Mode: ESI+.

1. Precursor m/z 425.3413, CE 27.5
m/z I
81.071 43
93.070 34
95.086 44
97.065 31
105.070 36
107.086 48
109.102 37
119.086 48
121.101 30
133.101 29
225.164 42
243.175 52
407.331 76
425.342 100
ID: The ion is C29H45O2+.
Assigned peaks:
- 81.071: C6H9+
- 93.070: C7H9+
- 95.086: C7H11+
- 97.065: C6H9O+
- 105.070: C8H9+
- 107.086: C8H11+
- 109.102: C8H13+
- 119.086: C9H11+
- 121.101: C9H13+
- 133.101: C10H13+
- 225.164: C17H21+
- 243.175: C17H23O+
- 407.331: C29H43O+
- 425.342: C29H45O2+ precursor

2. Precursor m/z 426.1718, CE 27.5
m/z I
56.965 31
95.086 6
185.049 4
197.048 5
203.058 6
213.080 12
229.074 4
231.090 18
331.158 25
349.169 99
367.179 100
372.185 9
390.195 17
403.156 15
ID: Unknown.

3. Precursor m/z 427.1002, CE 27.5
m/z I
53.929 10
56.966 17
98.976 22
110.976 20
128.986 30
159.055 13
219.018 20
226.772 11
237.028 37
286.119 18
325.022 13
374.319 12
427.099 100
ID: No confident match or formula.

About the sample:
Species named by the depositors: Hydrangea macrophylla
MS platform: Q Exactive
Project: Reference metabolome of Hydrangea macrophylla, several tissues, redundant spectra removed
